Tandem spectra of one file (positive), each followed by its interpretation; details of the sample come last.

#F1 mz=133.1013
(55.054,1.7); (79.054,2.6) [C6H7+ (loss of C4H6)]; (91.054,9.8) [C7H7+ (loss of C3H6)]; (93.070,2.5) [C7H9+ (loss of C3H4)]; (105.070,49.8) [C8H9+ (loss of C2H4)];
(115.054,1.8); (118.078,2.4); (131.086,6.4); (133.101,100.0) [precursor]
Ion formula C10H13+; adduct and structure open. RT 1048 s.

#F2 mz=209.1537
(55.055,9.4) [C4H7+]; (57.070,6.6) [C4H9+]; (69.070,7.3) [C5H9+]; (81.070,8.4) [C6H9+]; (93.070,12.0) [C7H9+];
(95.086,18.7) [C7H11+]; (98.984,46.1); (107.086,23.1) [C8H11+]; (109.065,9.4) [C7H9O+]; (109.102,9.8) [C8H13+];
(117.070,11.9); (119.086,6.9) [C9H11+ (loss of C4H10O2)]; (121.101,16.1) [C9H13+ (loss of C4H8O2)]; (123.081,8.9) [C8H11O+ (loss of C5H10O)]; (123.117,6.4) [C9H15+ (loss of C4H6O2)];
(125.096,6.6) [C8H13O+ (loss of C5H8O)]; (133.101,11.3) [C10H13+ (loss of C3H8O2)]; (135.081,31.3) [C9H11O+ (loss of C4H10O)]; (135.117,23.2) [C10H15+ (loss of C3H6O2)]; (139.076,7.4) [C8H11O2+ (loss of C5H10)];
(147.117,6.3) [C11H15+ (loss of C2H6O2)]; (149.096,15.3) [C10H13O+ (loss of C3H8O)]; (149.133,37.5) [C11H17+ (loss of C2H4O2)]; (151.112,14.1) [C10H15O+ (loss of C3H6O)]; (153.091,12.8) [C9H13O2+ (loss of C4H8)];
(163.076,10.9); (163.112,9.5) [C11H15O+ (loss of C2H6O)]; (163.148,27.8) [C12H19+ (loss of CH2O2)]; (165.128,56.6) [C11H17O+ (loss of C2H4O)]; (167.086,8.1);
(173.133,12.2) [C13H17+ (loss of 2 H2O)]; (181.101,18.8); (191.107,16.2); (191.143,32.8) [C13H19O+ (loss of H2O)]; (194.110,9.2);
(209.154,100.0) [precursor]
Ion formula C13H21O2+; adduct and structure open. RT 1049 s.

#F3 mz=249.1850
(59.049,6.2) [C3H7O+]; (69.070,5.0) [C5H9+]; (99.081,3.8); (107.086,3.0); (119.086,4.6) [C9H11+];
(121.101,4.9) [C9H13+]; (133.101,10.4) [C10H13+]; (147.117,7.6) [C11H15+]; (151.112,3.6); (161.096,20.8) [C11H13O+ (loss of C5H12O)];
(161.133,6.1) [C12H17+ (loss of C4H8O2)]; (165.128,5.8) [C11H17O+ (loss of C5H8O)]; (167.107,7.7) [C10H15O2+ (loss of C6H10)]; (173.133,6.5) [C13H17+ (loss of C3H8O2)]; (175.112,7.4) [C12H15O+ (loss of C4H10O)];
(187.148,4.4) [C14H19+ (loss of C2H6O2)]; (189.128,7.3) [C13H17O+ (loss of C3H8O)]; (189.164,16.9) [C14H21+ (loss of C2H4O2)]; (191.143,9.8) [C13H19O+ (loss of C3H6O)]; (193.123,4.1) [C12H17O2+ (loss of C4H8)];
(203.143,3.3); (205.159,4.0); (207.175,4.2) [C14H23O+ (loss of C2H2O)]; (213.164,6.9) [C16H21+ (loss of 2 H2O)]; (231.175,100.0) [C16H23O+ (loss of H2O)];
(235.097,6.7); (249.185,64.4) [precursor]
C16H25O2+; most likely C16H24O2 as [M+H]+. No structure assigned. RT 1050 s.

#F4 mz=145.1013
(85.084,1.3); (91.054,4.0) [C7H7+ (loss of C4H6)]; (103.054,0.7) [C8H7+ (loss of C3H6)]; (105.070,10.2) [C8H9+ (loss of C3H4)]; (113.000,0.6);
(115.054,1.8) [C9H7+ (loss of C2H6)]; (117.070,15.2) [C9H9+ (loss of C2H4)]; (129.070,0.9) [C10H9+ (loss of CH4)]; (130.078,8.5) [C10H10+•]; (130.956,1.0);
(143.086,2.9); (145.101,100.0) [precursor]
Ion formula C11H13+; adduct and structure open. RT 1052 s.

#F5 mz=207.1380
(57.070,9.3) [C4H9+]; (69.070,2.0) [C5H9+]; (81.070,2.5) [C6H9+]; (93.070,2.3) [C7H9+]; (95.086,4.2) [C7H11+];
(98.984,12.3); (105.070,4.3) [C8H9+]; (107.086,4.3) [C8H11+]; (109.065,2.0) [C7H9O+ (loss of C6H10O)]; (109.101,4.0) [C8H13+ (loss of C5H6O2)];
(119.086,7.3) [C9H11+ (loss of C4H8O2)]; (121.101,4.5) [C9H13+ (loss of C4H6O2)]; (123.081,3.3) [C8H11O+ (loss of C5H8O)]; (123.117,2.9) [C9H15+ (loss of C4H4O2)]; (133.101,9.3) [C10H13+ (loss of C3H6O2)];
(135.117,3.3) [C10H15+ (loss of C3H4O2)]; (137.060,2.4) [C8H9O2+ (loss of C5H10)]; (137.096,3.7) [C9H13O+ (loss of C4H6O)]; (145.101,2.1) [C11H13+ (loss of C2H6O2)]; (147.081,2.3) [C10H11O+ (loss of C3H8O)];
(147.117,18.3) [C11H15+ (loss of C2H4O2)]; (149.024,3.4); (149.096,5.5) [C10H13O+ (loss of C3H6O)]; (149.133,6.0) [C11H17+ (loss of C2H2O2)]; (151.076,37.3) [C9H11O2+ (loss of C4H8)];
(151.112,2.9) [C10H15O+ (loss of C3H4O)]; (161.096,9.8) [C11H13O+ (loss of C2H6O)]; (161.133,12.9) [C12H17+ (loss of CH2O2)]; (163.148,4.4) [C12H19+ (loss of CO2)]; (165.055,13.5);
(165.128,4.7) [C11H17O+ (loss of C2H2O)]; (179.144,2.8) [C12H19O+ (loss of CO)]; (189.091,2.1); (189.128,13.2) [C13H17O+ (loss of H2O)]; (189.164,18.7);
(207.138,100.0) [precursor]
Ion formula C13H19O2+; adduct and structure open. RT 1053 s.

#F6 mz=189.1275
(55.055,0.6) [C4H7+]; (69.070,1.0) [C5H9+]; (81.070,1.5) [C6H9+]; (83.086,0.8) [C6H11+]; (91.054,0.6) [C7H7+ (loss of C6H10O)];
(95.086,3.5) [C7H11+ (loss of C6H6O)]; (105.070,3.3) [C8H9+ (loss of C5H8O)]; (107.086,1.6) [C8H11+ (loss of C5H6O)]; (109.101,0.7) [C8H13+ (loss of C5H4O)]; (119.086,8.5) [C9H11+ (loss of C4H6O)];
(121.101,0.9) [C9H13+ (loss of C4H4O)]; (131.086,1.1) [C10H11+ (loss of C3H6O)]; (133.101,9.9) [C10H13+ (loss of C3H4O)]; (143.086,1.0) [C11H11+ (loss of C2H6O)]; (145.101,1.3) [C11H13+ (loss of C2H4O)];
(146.109,1.2) [C11H14+•]; (147.081,1.2) [C10H11O+ (loss of C3H6)]; (147.117,10.6) [C11H15+ (loss of C2H2O)]; (156.094,1.0); (159.081,0.5) [C11H11O+ (loss of C2H6)];
(161.096,1.5) [C11H13O+ (loss of C2H4)]; (161.133,2.7) [C12H17+ (loss of CO)]; (171.081,0.5); (171.117,3.4) [C13H15+ (loss of H2O)]; (174.104,0.5);
(189.128,100.0) [precursor]
Ion formula C13H17O+; adduct and structure open. RT 1054 s.

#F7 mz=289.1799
(57.070,4.5) [C4H9+]; (95.086,2.5); (109.101,2.5); (119.086,2.0); (121.101,2.4);
(133.101,2.4); (145.102,2.0); (157.101,2.1); (159.117,2.2); (185.133,5.1) [C14H17+];
(197.096,5.5); (201.091,2.3); (201.128,2.2); (211.112,7.2) [C15H15O+ (loss of C3H10O2)]; (213.164,3.0) [C16H21+ (loss of C2H4O3)];
(215.107,42.2) [C14H15O2+ (loss of C4H10O)]; (225.164,2.1); (227.179,3.7) [C17H23+ (loss of CH2O3)]; (229.123,26.5) [C15H17O2+ (loss of C3H8O)]; (229.159,2.4);
(240.151,2.4); (241.159,5.1) [C17H21O+ (loss of CH4O2)]; (243.175,5.8) [C17H23O+ (loss of CH2O2)]; (253.159,3.7) [C18H21O+ (loss of 2 H2O)]; (271.135,2.1);
(271.169,66.7) [C18H23O2+ (loss of H2O)]; (289.179,100.0) [precursor]
Ion formula C18H25O3+; adduct and structure open. RT 1054 s.

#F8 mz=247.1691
(81.070,4.1) [C6H9+]; (95.086,6.0) [C7H11+]; (105.070,4.3) [C8H9+]; (107.086,4.9) [C8H11+]; (109.102,4.9) [C8H13+];
(119.086,8.1) [C9H11+]; (121.101,4.8) [C9H13+]; (131.086,5.0) [C10H11+]; (133.101,5.5) [C10H13+]; (135.081,4.4) [C9H11O+];
(135.117,4.3) [C10H15+]; (145.101,10.8) [C11H13+]; (147.117,10.7) [C11H15+]; (159.117,11.5) [C12H15+ (loss of C4H8O2)]; (161.096,5.6) [C11H13O+ (loss of C5H10O)];
(161.133,4.3) [C12H17+ (loss of C4H6O2)]; (163.112,3.7) [C11H15O+ (loss of C5H8O)]; (173.096,21.2) [C12H13O+ (loss of C4H10O)]; (173.133,8.1) [C13H17+ (loss of C3H6O2)]; (177.091,3.9) [C11H13O2+ (loss of C5H10)];
(185.133,6.2) [C14H17+ (loss of C2H6O2)]; (187.112,13.8) [C13H15O+ (loss of C3H8O)]; (187.148,24.9) [C14H19+ (loss of C2H4O2)]; (189.128,8.2) [C13H17O+ (loss of C3H6O)]; (191.107,7.8) [C12H15O2+ (loss of C4H8)];
(201.128,9.9) [C14H17O+ (loss of C2H6O)]; (201.164,14.1) [C15H21+ (loss of CH2O2)]; (203.143,5.7) [C14H19O+ (loss of C2H4O)]; (204.151,3.8) [C14H20O+•]; (205.123,9.7) [C13H17O2+ (loss of C3H6)];
(205.159,35.0) [C14H21O+ (loss of C2H2O)]; (211.148,4.7) [C16H19+ (loss of 2 H2O)]; (219.175,5.8) [C15H23O+ (loss of CO)]; (229.123,8.4); (229.159,18.2) [C16H21O+ (loss of H2O)];
(247.169,100.0) [precursor]
Ion formula C16H23O2+; adduct and structure open. RT 1057 s.

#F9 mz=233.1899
(81.070,7.6) [C6H9+]; (95.086,18.4) [C7H11+]; (105.070,9.4) [C8H9+]; (107.086,10.8) [C8H11+]; (109.101,13.2) [C8H13+];
(113.096,7.2) [C7H13O+]; (119.086,24.5) [C9H11+]; (121.101,12.2) [C9H13+]; (123.081,7.0) [C8H11O+]; (123.117,8.4) [C9H15+];
(131.086,10.1) [C10H11+]; (133.101,13.2) [C10H13+]; (135.117,7.9) [C10H15+ (loss of C6H10O)]; (138.995,11.4); (145.101,18.4) [C11H13+ (loss of C5H12O)];
(147.117,8.5) [C11H15+ (loss of C5H10O)]; (149.096,6.4) [C10H13O+ (loss of C6H12)]; (159.117,36.3) [C12H15+ (loss of C4H10O)]; (161.133,8.1) [C12H17+ (loss of C4H8O)]; (163.112,10.6) [C11H15O+ (loss of C5H10)];
(173.096,7.1); (173.133,28.1) [C13H17+ (loss of C3H8O)]; (175.148,13.8) [C13H19+ (loss of C3H6O)]; (177.091,9.5); (177.128,16.1) [C12H17O+ (loss of C4H8)];
(187.112,7.3); (187.148,33.4) [C14H19+ (loss of C2H6O)]; (189.164,10.7) [C14H21+ (loss of C2H4O)]; (191.107,7.3); (191.143,27.1) [C13H19O+ (loss of C3H6)];
(191.179,7.2) [C14H23+ (loss of C2H2O)]; (204.098,10.4); (205.159,16.0) [C14H21O+ (loss of C2H4)]; (215.143,18.2); (215.180,18.8) [C16H23+ (loss of H2O)];
(233.190,100.0) [precursor]
Ion formula C16H25O+; adduct and structure open. RT 1058 s.

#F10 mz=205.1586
(69.070,1.4) [C5H9+]; (81.070,2.1) [C6H9+]; (83.086,1.4) [C6H11+]; (93.070,2.5) [C7H9+]; (95.086,3.4) [C7H11+];
(97.065,1.0) [C6H9O+]; (105.070,3.1) [C8H9+]; (107.086,4.4) [C8H11+ (loss of C6H10O)]; (109.101,2.4) [C8H13+ (loss of C6H8O)]; (111.081,1.7) [C7H11O+ (loss of C7H10)];
(119.086,4.4) [C9H11+ (loss of C5H10O)]; (121.065,2.4) [C8H9O+ (loss of C6H12)]; (121.101,6.0) [C9H13+ (loss of C5H8O)]; (123.081,1.4) [C8H11O+ (loss of C6H10)]; (123.117,1.0) [C9H15+ (loss of C5H6O)];
(131.086,3.6) [C10H11+ (loss of C4H10O)]; (133.101,2.5) [C10H13+ (loss of C4H8O)]; (135.081,8.1) [C9H11O+ (loss of C5H10)]; (135.117,4.0) [C10H15+ (loss of C4H6O)]; (145.101,9.3) [C11H13+ (loss of C3H8O)];
(147.117,6.4) [C11H15+ (loss of C3H6O)]; (149.096,5.3) [C10H13O+ (loss of C4H8)]; (149.133,2.4) [C11H17+ (loss of C3H4O)]; (159.081,1.4); (159.117,8.4) [C12H15+ (loss of C2H6O)];
(161.096,1.2) [C11H13O+ (loss of C3H8)]; (161.133,5.4) [C12H17+ (loss of C2H4O)]; (163.076,2.6); (163.112,5.5) [C11H15O+ (loss of C3H6)]; (163.148,3.7) [C12H19+ (loss of C2H2O)];
(177.091,1.3); (177.128,3.3) [C12H17O+ (loss of C2H4)]; (177.164,2.3) [C13H21+ (loss of CO)]; (187.112,4.7); (187.148,11.2) [C14H19+ (loss of H2O)];
(205.159,100.0) [precursor]
Ion formula C14H21O+; adduct and structure open. RT 1058 s.

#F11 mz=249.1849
(59.049,7.0) [C3H7O+]; (69.070,4.3) [C5H9+]; (83.086,2.2) [C6H11+]; (95.086,3.6) [C7H11+]; (107.086,3.3) [C8H11+];
(109.101,2.9) [C8H13+]; (119.086,9.1) [C9H11+]; (121.101,6.3) [C9H13+]; (123.117,5.1) [C9H15+]; (133.101,14.6) [C10H13+];
(135.117,2.7) [C10H15+]; (147.117,9.8) [C11H15+]; (149.133,7.4) [C11H17+]; (151.112,2.4) [C10H15O+ (loss of C6H10O)]; (161.096,6.9) [C11H13O+ (loss of C5H12O)];
(161.133,2.8) [C12H17+ (loss of C4H8O2)]; (165.128,4.2) [C11H17O+ (loss of C5H8O)]; (167.107,7.8) [C10H15O2+ (loss of C6H10)]; (171.117,2.7) [C13H15+ (loss of C3H10O2)]; (173.133,8.2) [C13H17+ (loss of C3H8O2)];
(175.112,5.8) [C12H15O+ (loss of C4H10O)]; (175.148,34.3) [C13H19+ (loss of C3H6O2)]; (177.128,3.2) [C12H17O+ (loss of C4H8O)]; (179.107,3.4) [C11H15O2+ (loss of C5H10)]; (187.148,9.0) [C14H19+ (loss of C2H6O2)];
(189.128,9.6) [C13H17O+ (loss of C3H8O)]; (189.164,21.0) [C14H21+ (loss of C2H4O2)]; (191.143,16.4) [C13H19O+ (loss of C3H6O)]; (193.123,13.4) [C12H17O2+ (loss of C4H8)]; (203.143,2.2) [C14H19O+ (loss of C2H6O)];
(203.180,5.8) [C15H23+ (loss of CH2O2)]; (205.159,5.6) [C14H21O+ (loss of C2H4O)]; (207.175,15.8) [C14H23O+ (loss of C2H2O)]; (213.164,4.4) [C16H21+ (loss of 2 H2O)]; (231.174,43.5) [C16H23O+ (loss of H2O)];
(249.185,100.0) [precursor]
C16H25O2+; most likely C16H24O2 as [M+H]+. No structure assigned. RT 1061 s.

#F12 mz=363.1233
(55.055,5.3) [C4H7+]; (57.070,6.8) [C4H9+]; (59.049,5.7) [C3H7O+]; (71.086,7.1); (81.070,6.8) [C6H9+];
(83.086,5.2) [C6H11+]; (85.101,4.8); (89.060,20.5); (93.070,5.4) [C7H9+]; (95.086,6.8) [C7H11+];
(107.086,10.4) [C8H11+]; (109.101,10.1); (119.086,5.2) [C9H11+]; (121.102,8.6); (123.081,5.1) [C8H11O+];
(123.117,5.4); (133.102,4.4) [C10H13+]; (135.117,5.3); (145.102,5.1) [C11H13+]; (147.117,10.9);
(157.102,5.3) [C12H13+]; (161.096,6.1) [C11H13O+]; (161.133,4.7); (175.112,5.6); (191.107,8.4);
(207.009,6.4); (285.185,4.3); (299.201,7.1); (317.118,18.5) [C21H17O3+ (loss of CH2O2)]; (327.195,4.3);
(327.231,4.5); (331.188,9.8); (345.113,100.0) [C22H17O4+ (loss of H2O)]; (345.204,13.2); (345.242,5.4);
(363.124,22.3) [precursor]
Level 4: C22H19O5+. RT 1063 s.

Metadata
MS platform: Q Exactive HF
Extract: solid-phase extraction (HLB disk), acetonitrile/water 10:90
Setting: river, Luxembourg monitoring
Method: LC-HRMS Q Exactive HF, positive mode
Material: river surface water
Dataset: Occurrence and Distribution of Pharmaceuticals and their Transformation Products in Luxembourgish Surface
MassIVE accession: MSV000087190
